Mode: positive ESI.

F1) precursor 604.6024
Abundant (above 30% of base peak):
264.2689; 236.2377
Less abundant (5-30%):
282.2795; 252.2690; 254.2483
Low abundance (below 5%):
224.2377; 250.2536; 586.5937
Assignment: [M+H-H2O]+ of Cer 40:1;O2, C40H79NO3 (rule-based lipid annotation). Only the total of carbons and double bonds is known. tR 24.6 min.
Assigned peaks: 282.2795 C18H36NO+ | 264.2689 C18H34N+ | 254.2483 C16H32NO+ | 252.2690 C17H34N+ | 250.2536 C17H32N+ | 236.2377 C16H30N+ | 224.2377 C15H30N+

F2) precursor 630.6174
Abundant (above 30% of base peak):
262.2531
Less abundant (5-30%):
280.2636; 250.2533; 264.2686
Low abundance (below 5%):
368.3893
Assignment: The ion is C42H80NO2+. Likely class: Fatty Acyls. (p = 1.00). tR 24.7 min.
Assigned peaks: 280.2636 C18H34NO+ | 264.2686 C18H34N+ | 262.2531 C18H32N+ | 250.2533 C17H32N+

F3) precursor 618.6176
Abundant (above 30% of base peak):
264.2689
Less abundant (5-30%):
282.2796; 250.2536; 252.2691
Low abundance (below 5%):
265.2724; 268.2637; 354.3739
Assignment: [M+H-H2O]+ of Cer 18:1;O2/23:0, C41H81NO3 (rule-based lipid annotation). Double-bond positions are not determined. tR 24.9 min.
Assigned peaks: 282.2796 C18H36NO+ | 264.2689 C18H34N+ | 252.2691 C17H34N+ | 250.2536 C17H32N+

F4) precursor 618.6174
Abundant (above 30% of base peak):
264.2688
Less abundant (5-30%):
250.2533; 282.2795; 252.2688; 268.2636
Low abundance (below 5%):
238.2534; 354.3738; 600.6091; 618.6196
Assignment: Lipid: Cer 18:1;O2/23:0 (C41H81NO3, [M+H-H2O]+). Double-bond positions are not determined. tR 25.0 min.
Assigned peaks: 618.6196 C41H80NO2+ precursor | 282.2795 C18H36NO+ | 268.2636 C17H34NO+ | 264.2688 C18H34N+ | 252.2688 C17H34N+ | 250.2533 C17H32N+

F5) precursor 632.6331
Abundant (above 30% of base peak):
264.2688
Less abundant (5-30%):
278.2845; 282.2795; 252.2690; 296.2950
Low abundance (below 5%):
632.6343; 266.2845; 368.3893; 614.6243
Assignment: Fragments are those of a ceramide. Mass fits Cer 18:1;O2/24:0, C42H83NO3, as [M+H-H2O]+. tR 25.2 min.
Assigned peaks: 632.6343 C42H82NO2+ precursor | 296.2950 C19H38NO+ | 282.2795 C18H36NO+ | 278.2845 C19H36N+ | 264.2688 C18H34N+ | 252.2690 C17H34N+

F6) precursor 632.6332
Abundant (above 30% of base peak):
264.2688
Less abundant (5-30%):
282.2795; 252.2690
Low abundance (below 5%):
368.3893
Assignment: ceramide; Cer 18:1;O2/24:0; C42H83NO3; [M+H-H2O]+. Double-bond positions are not determined. tR 25.3 min.
Assigned peaks: 282.2795 C18H36NO+ | 264.2688 C18H34N+ | 252.2690 C17H34N+

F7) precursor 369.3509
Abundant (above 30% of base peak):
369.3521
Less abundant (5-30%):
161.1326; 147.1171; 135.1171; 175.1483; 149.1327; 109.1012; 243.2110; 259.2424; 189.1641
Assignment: The ion is C27H45+. Likely class: Steroids and steroid derivatives. (p = 1.00). tR 25.4 min.
Assigned peaks: 369.3521 C27H45+ precursor | 259.2424 C19H31+ | 243.2110 C18H27+ | 189.1641 C14H21+ | 175.1483 C13H19+ | 161.1326 C12H17+ | 149.1327 C11H17+ | 147.1171 C11H15+ | 135.1171 C10H15+ | 109.1012 C8H13+

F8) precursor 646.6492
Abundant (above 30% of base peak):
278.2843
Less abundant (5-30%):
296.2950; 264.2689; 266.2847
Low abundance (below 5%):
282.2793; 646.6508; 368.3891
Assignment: The ion is C43H84NO2+. Likely class: Sphingolipids. (p = 0.99). tR 25.5 min.
Assigned peaks: 646.6508 C43H84NO2+ precursor | 296.2950 C19H38NO+ | 278.2843 C19H36N+ | 266.2847 C18H36N+ | 264.2689 C18H34N+

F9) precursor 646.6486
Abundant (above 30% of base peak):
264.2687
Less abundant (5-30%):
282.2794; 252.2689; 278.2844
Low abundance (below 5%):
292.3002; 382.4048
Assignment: ceramide; Cer 18:1;O2/25:0; C43H85NO3; [M+H-H2O]+. Double-bond positions are not determined. tR 25.7 min.
Assigned peaks: 282.2794 C18H36NO+ | 278.2844 C19H36N+ | 264.2687 C18H34N+ | 252.2689 C17H34N+

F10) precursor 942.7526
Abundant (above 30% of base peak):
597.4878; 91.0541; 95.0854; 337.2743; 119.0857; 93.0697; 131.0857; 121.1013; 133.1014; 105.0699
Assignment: triacylglycerol; TG 58:11; C61H96O6; [M+NH4]+. tR 26.0 min.
Assigned peaks: 597.4878 C39H65O4+ | 337.2743 C21H37O3+ | 133.1014 C10H13+ | 131.0857 C10H11+ | 121.1013 C9H13+ | 119.0857 C9H11+ | 105.0699 C8H9+ | 95.0854 C7H11+ | 93.0697 C7H9+ | 91.0541 C7H7+

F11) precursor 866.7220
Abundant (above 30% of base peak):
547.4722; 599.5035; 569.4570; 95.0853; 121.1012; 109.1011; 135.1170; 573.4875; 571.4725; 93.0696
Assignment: Lipid: TG 52:7 (C55H92O6, [M+NH4]+). Only the total of carbons and double bonds is known. tR 26.1 min.
Assigned peaks: 599.5035 C39H67O4+ | 573.4875 C37H65O4+ | 571.4725 C37H63O4+ | 569.4570 C37H61O4+ | 547.4722 C35H63O4+ | 135.1170 C10H15+ | 121.1012 C9H13+ | 109.1011 C8H13+ | 95.0853 C7H11+ | 93.0696 C7H9+

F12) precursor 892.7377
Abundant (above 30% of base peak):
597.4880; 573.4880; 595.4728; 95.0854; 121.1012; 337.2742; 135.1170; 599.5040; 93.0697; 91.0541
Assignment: [M+NH4]+ of TG 54:8, C57H94O6 (rule-based lipid annotation). Only the total of carbons and double bonds is known. tR 26.1 min.
Assigned peaks: 599.5040 C39H67O4+ | 597.4880 C39H65O4+ | 595.4728 C39H63O4+ | 573.4880 C37H65O4+ | 337.2742 C21H37O3+ | 135.1170 C10H15+ | 121.1012 C9H13+ | 95.0854 C7H11+ | 93.0697 C7H9+ | 91.0541 C7H7+

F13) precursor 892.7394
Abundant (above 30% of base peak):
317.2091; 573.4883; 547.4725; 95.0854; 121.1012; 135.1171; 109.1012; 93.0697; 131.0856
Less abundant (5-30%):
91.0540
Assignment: Lipid: TG 54:8 (C57H94O6, [M+NH4]+). tR 26.3 min.
Assigned peaks: 573.4883 C37H65O4+ | 547.4725 C35H63O4+ | 135.1171 C10H15+ | 131.0856 C10H11+ | 121.1012 C9H13+ | 109.1012 C8H13+ | 95.0854 C7H11+ | 93.0697 C7H9+ | 91.0540 C7H7+

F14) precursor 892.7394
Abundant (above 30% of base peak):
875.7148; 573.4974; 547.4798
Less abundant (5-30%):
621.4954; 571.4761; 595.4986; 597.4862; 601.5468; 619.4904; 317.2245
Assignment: The ion is C57H98NO6+. Likely class: Glycerolipids. (p = 0.90). tR 26.3 min.
Assigned peaks: 875.7148 C57H95O6+ (loss of NH3) | 621.4954 C37H67NO6+• | 597.4862 C39H65O4+ | 595.4986 C39H65NO3+• | 571.4761 C40H61NO+•

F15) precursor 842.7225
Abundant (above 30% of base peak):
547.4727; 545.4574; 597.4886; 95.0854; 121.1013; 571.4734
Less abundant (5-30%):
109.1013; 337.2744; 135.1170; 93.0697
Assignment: triacylglycerol; TG 50:5; C53H92O6; [M+NH4]+. Only the total of carbons and double bonds is known. tR 26.4 min.
Assigned peaks: 597.4886 C39H65O4+ | 571.4734 C37H63O4+ | 547.4727 C35H63O4+ | 545.4574 C35H61O4+ | 337.2744 C21H37O3+ | 135.1170 C10H15+ | 121.1013 C9H13+ | 109.1013 C8H13+ | 95.0854 C7H11+ | 93.0697 C7H9+

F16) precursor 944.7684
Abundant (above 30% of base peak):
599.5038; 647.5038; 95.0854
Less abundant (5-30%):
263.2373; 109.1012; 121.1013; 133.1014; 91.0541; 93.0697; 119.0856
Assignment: Lipid: TG 58:10 (C61H98O6, [M+NH4]+). tR 26.4 min.
Assigned peaks: 647.5038 C43H67O4+ | 599.5038 C39H67O4+ | 263.2373 C18H31O+ | 133.1014 C10H13+ | 121.1013 C9H13+ | 119.0856 C9H11+ | 109.1012 C8H13+ | 95.0854 C7H11+ | 93.0697 C7H9+ | 91.0541 C7H7+

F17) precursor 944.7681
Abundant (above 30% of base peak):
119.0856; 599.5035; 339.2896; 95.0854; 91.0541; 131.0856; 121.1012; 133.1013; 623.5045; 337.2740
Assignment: Level 3: TG 58:10 | C61H98O6 | [M+NH4]+. tR 26.5 min.
Assigned peaks: 623.5045 C41H67O4+ | 599.5035 C39H67O4+ | 339.2896 C21H39O3+ | 337.2740 C21H37O3+ | 133.1013 C10H13+ | 131.0856 C10H11+ | 121.1012 C9H13+ | 119.0856 C9H11+ | 95.0854 C7H11+ | 91.0541 C7H7+

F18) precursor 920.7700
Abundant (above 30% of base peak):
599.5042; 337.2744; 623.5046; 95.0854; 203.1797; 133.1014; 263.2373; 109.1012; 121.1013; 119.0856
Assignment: Level 3: TG 56:8 | C59H98O6 | [M+NH4]+. Only the total of carbons and double bonds is known. tR 26.6 min.
Assigned peaks: 623.5046 C41H67O4+ | 599.5042 C39H67O4+ | 337.2744 C21H37O3+ | 263.2373 C18H31O+ | 203.1797 C15H23+ | 133.1014 C10H13+ | 121.1013 C9H13+ | 119.0856 C9H11+ | 109.1012 C8H13+ | 95.0854 C7H11+

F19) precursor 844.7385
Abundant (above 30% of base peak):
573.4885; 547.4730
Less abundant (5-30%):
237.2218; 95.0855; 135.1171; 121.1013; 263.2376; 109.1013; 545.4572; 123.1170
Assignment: [M+NH4]+ of TG 50:4, C53H94O6 (rule-based lipid annotation). tR 26.6 min.
Assigned peaks: 573.4885 C37H65O4+ | 547.4730 C35H63O4+ | 545.4572 C35H61O4+ | 263.2376 C18H31O+ | 237.2218 C16H29O+ | 135.1171 C10H15+ | 123.1170 C9H15+ | 121.1013 C9H13+ | 109.1013 C8H13+ | 95.0855 C7H11+

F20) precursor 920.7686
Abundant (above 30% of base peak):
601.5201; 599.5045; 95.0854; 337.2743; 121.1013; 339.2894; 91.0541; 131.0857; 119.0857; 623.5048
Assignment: Lipid: TG 56:8 (C59H98O6, [M+NH4]+). Sum composition; the individual chains are not resolved. tR 26.7 min.
Assigned peaks: 623.5048 C41H67O4+ | 601.5201 C39H69O4+ | 599.5045 C39H67O4+ | 339.2894 C21H39O3+ | 337.2743 C21H37O3+ | 131.0857 C10H11+ | 121.1013 C9H13+ | 119.0857 C9H11+ | 95.0854 C7H11+ | 91.0541 C7H7+

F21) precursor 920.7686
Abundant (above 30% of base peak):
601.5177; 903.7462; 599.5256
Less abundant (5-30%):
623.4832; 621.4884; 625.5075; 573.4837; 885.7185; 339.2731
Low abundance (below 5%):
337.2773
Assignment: [M+NH4]+ of TG 56:8, C59H98O6 (rule-based lipid annotation). tR 26.7 min.
Assigned peaks: 903.7462 C59H99O6+ (loss of NH3) | 625.5075 C40H67NO4+• | 621.4884 C41H65O4+ | 601.5177 C39H69O4+ | 599.5256 C36H71O6+

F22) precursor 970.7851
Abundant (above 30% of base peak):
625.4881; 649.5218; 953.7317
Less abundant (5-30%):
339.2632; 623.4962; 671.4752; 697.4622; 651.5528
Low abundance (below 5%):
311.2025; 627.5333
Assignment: The ion is C63H104NO6+. Likely class: Glycerolipids. (p = 1.00). tR 26.8 min.
Assigned peaks: 651.5528 C47H71O+ | 625.4881 C43H63NO2+•

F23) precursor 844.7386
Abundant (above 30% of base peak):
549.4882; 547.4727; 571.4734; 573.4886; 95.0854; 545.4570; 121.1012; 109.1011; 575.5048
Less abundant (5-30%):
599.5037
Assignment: Lipid: TG 50:4 (C53H94O6, [M+NH4]+). Sum composition; the individual chains are not resolved. tR 26.9 min.
Assigned peaks: 599.5037 C39H67O4+ | 575.5048 C37H67O4+ | 573.4886 C37H65O4+ | 571.4734 C37H63O4+ | 549.4882 C35H65O4+ | 547.4727 C35H63O4+ | 545.4570 C35H61O4+ | 121.1012 C9H13+ | 109.1011 C8H13+ | 95.0854 C7H11+

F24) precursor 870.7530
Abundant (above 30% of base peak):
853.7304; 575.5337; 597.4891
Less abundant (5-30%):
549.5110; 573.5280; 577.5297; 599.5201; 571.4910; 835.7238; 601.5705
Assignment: The ion is C55H100NO6+. Likely class: Glycerolipids. (p = 0.96). tR 27.0 min.
Assigned peaks: 853.7304 C55H97O6+ (loss of NH3) | 597.4891 C39H65O4+

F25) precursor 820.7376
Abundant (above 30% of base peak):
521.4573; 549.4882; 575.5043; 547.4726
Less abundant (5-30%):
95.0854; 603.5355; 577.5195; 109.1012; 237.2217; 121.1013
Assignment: Lipid: TG 48:2 (C51H94O6, [M+NH4]+). Only the total of carbons and double bonds is known. tR 27.1 min.
Assigned peaks: 603.5355 C39H71O4+ | 577.5195 C37H69O4+ | 575.5043 C37H67O4+ | 549.4882 C35H65O4+ | 547.4726 C35H63O4+ | 521.4573 C33H61O4+ | 237.2217 C16H29O+ | 121.1013 C9H13+ | 109.1012 C8H13+ | 95.0854 C7H11+

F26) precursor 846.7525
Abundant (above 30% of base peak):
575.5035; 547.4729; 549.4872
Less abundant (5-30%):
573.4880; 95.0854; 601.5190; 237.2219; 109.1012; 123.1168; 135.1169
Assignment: triacylglycerol; TG 50:3; C53H96O6; [M+NH4]+. Sum composition; the individual chains are not resolved. tR 27.1 min.
Assigned peaks: 601.5190 C39H69O4+ | 575.5035 C37H67O4+ | 573.4880 C37H65O4+ | 549.4872 C35H65O4+ | 547.4729 C35H63O4+ | 237.2219 C16H29O+ | 135.1169 C10H15+ | 123.1168 C9H15+ | 109.1012 C8H13+ | 95.0854 C7H11+

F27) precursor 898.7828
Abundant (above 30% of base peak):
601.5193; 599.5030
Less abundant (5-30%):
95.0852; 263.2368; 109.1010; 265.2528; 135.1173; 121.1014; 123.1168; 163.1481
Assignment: triacylglycerol; TG 54:5; C57H100O6; [M+NH4]+. tR 27.2 min.
Assigned peaks: 601.5193 C39H69O4+ | 599.5030 C39H67O4+ | 265.2528 C18H33O+ | 263.2368 C18H31O+ | 163.1481 C12H19+ | 135.1173 C10H15+ | 123.1168 C9H15+ | 121.1014 C9H13+ | 109.1010 C8H13+ | 95.0852 C7H11+

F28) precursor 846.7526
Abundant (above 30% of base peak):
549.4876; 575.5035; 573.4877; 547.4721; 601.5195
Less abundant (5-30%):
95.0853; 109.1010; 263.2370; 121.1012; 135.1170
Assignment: triacylglycerol; TG 50:3; C53H96O6; [M+NH4]+. Sum composition; the individual chains are not resolved. tR 27.2 min.
Assigned peaks: 601.5195 C39H69O4+ | 575.5035 C37H67O4+ | 573.4877 C37H65O4+ | 549.4876 C35H65O4+ | 547.4721 C35H63O4+ | 263.2370 C18H31O+ | 135.1170 C10H15+ | 121.1012 C9H13+ | 109.1010 C8H13+ | 95.0853 C7H11+

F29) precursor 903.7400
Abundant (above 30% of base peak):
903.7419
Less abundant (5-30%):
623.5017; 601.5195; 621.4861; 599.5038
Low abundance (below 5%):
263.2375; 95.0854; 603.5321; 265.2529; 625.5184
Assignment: C57H100NaO6+; most likely C57H100O6 as [M+Na]+. No structure assigned. Likely class: Glycerolipids. (p = 0.99). tR 27.3 min.
Assigned peaks: 903.7419 C57H100NaO6+ precursor | 603.5321 C37H72NaO4+ | 599.5038 C39H67O4+ | 265.2529 C18H33O+ | 263.2375 C18H31O+ | 95.0854 C7H11+

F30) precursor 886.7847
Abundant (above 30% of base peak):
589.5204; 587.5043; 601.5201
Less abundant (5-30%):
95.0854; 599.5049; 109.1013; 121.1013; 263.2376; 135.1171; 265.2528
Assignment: [M+NH4]+ of TG 53:4, C56H100O6 (rule-based lipid annotation). tR 27.4 min.
Assigned peaks: 601.5201 C39H69O4+ | 599.5049 C39H67O4+ | 589.5204 C38H69O4+ | 587.5043 C38H67O4+ | 265.2528 C18H33O+ | 263.2376 C18H31O+ | 135.1171 C10H15+ | 121.1013 C9H13+ | 109.1013 C8H13+ | 95.0854 C7H11+

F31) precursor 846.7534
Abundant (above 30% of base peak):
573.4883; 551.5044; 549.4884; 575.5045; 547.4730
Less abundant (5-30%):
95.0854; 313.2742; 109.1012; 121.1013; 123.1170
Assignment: [M+NH4]+ of TG 50:3, C53H96O6 (rule-based lipid annotation). Sum composition; the individual chains are not resolved. tR 27.4 min.
Assigned peaks: 575.5045 C37H67O4+ | 573.4883 C37H65O4+ | 551.5044 C35H67O4+ | 549.4884 C35H65O4+ | 547.4730 C35H63O4+ | 313.2742 C19H37O3+ | 123.1170 C9H15+ | 121.1013 C9H13+ | 109.1012 C8H13+ | 95.0854 C7H11+

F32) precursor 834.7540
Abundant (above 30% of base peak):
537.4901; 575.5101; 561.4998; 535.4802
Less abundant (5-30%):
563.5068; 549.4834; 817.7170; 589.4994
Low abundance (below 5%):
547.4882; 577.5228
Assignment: The ion is C52H100NO6+. Likely class: Glycerolipids. (p = 0.99). tR 27.4 min.
Assigned peaks: 537.4901 C34H65O4+

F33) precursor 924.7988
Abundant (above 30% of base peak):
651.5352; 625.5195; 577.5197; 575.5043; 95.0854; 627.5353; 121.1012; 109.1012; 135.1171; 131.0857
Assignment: triacylglycerol; TG 56:6; C59H102O6; [M+NH4]+. Sum composition; the individual chains are not resolved. tR 27.5 min.
Assigned peaks: 651.5352 C43H71O4+ | 627.5353 C41H71O4+ | 625.5195 C41H69O4+ | 577.5197 C37H69O4+ | 575.5043 C37H67O4+ | 135.1171 C10H15+ | 131.0857 C10H11+ | 121.1012 C9H13+ | 109.1012 C8H13+ | 95.0854 C7H11+

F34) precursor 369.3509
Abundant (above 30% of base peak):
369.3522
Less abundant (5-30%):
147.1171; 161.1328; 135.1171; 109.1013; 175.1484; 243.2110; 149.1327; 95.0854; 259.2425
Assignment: The ion is C27H45+. Likely class: Steroids and steroid derivatives. (p = 1.00). tR 27.5 min.
Assigned peaks: 369.3522 C27H45+ precursor | 259.2425 C19H31+ | 243.2110 C18H27+ | 175.1484 C13H19+ | 161.1328 C12H17+ | 149.1327 C11H17+ | 147.1171 C11H15+ | 135.1171 C10H15+ | 109.1013 C8H13+ | 95.0854 C7H11+

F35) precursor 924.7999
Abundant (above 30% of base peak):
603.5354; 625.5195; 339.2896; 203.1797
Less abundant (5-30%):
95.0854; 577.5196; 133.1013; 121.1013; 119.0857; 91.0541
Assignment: Level 3: TG 56:6 | C59H102O6 | [M+NH4]+. Only the total of carbons and double bonds is known. tR 27.6 min.
Assigned peaks: 625.5195 C41H69O4+ | 603.5354 C39H71O4+ | 577.5196 C37H69O4+ | 339.2896 C21H39O3+ | 203.1797 C15H23+ | 133.1013 C10H13+ | 121.1013 C9H13+ | 119.0857 C9H11+ | 95.0854 C7H11+ | 91.0541 C7H7+

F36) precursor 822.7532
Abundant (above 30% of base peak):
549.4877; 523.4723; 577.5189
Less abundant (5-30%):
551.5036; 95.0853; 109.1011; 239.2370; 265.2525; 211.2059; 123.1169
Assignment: Level 3: TG 48:1 | C51H96O6 | [M+NH4]+. Sum composition; the individual chains are not resolved. tR 27.6 min.
Assigned peaks: 577.5189 C37H69O4+ | 551.5036 C35H67O4+ | 549.4877 C35H65O4+ | 523.4723 C33H63O4+ | 265.2525 C18H33O+ | 239.2370 C16H31O+ | 211.2059 C14H27O+ | 123.1169 C9H15+ | 109.1011 C8H13+ | 95.0853 C7H11+

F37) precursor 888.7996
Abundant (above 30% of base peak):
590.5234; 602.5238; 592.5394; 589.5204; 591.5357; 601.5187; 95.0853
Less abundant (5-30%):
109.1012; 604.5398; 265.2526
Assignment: Lipid: TG 53:3 (C56H102O6, [M+NH4]+). Only the total of carbons and double bonds is known. tR 27.8 min.
Assigned peaks: 601.5187 C39H69O4+ | 591.5357 C38H71O4+ | 589.5204 C38H69O4+ | 265.2526 C18H33O+ | 109.1012 C8H13+ | 95.0853 C7H11+

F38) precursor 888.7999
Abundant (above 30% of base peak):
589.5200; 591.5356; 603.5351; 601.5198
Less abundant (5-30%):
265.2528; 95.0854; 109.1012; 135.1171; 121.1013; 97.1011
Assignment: [M+NH4]+ of TG 53:3, C56H102O6 (rule-based lipid annotation). Sum composition; the individual chains are not resolved. tR 27.8 min.
Assigned peaks: 603.5351 C39H71O4+ | 601.5198 C39H69O4+ | 591.5356 C38H71O4+ | 589.5200 C38H69O4+ | 265.2528 C18H33O+ | 135.1171 C10H15+ | 121.1013 C9H13+ | 109.1012 C8H13+ | 97.1011 C7H13+ | 95.0854 C7H11+

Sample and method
Organism or sample type: Homo sapiens
Mass spectrometer: LTQ Velos ETD
Study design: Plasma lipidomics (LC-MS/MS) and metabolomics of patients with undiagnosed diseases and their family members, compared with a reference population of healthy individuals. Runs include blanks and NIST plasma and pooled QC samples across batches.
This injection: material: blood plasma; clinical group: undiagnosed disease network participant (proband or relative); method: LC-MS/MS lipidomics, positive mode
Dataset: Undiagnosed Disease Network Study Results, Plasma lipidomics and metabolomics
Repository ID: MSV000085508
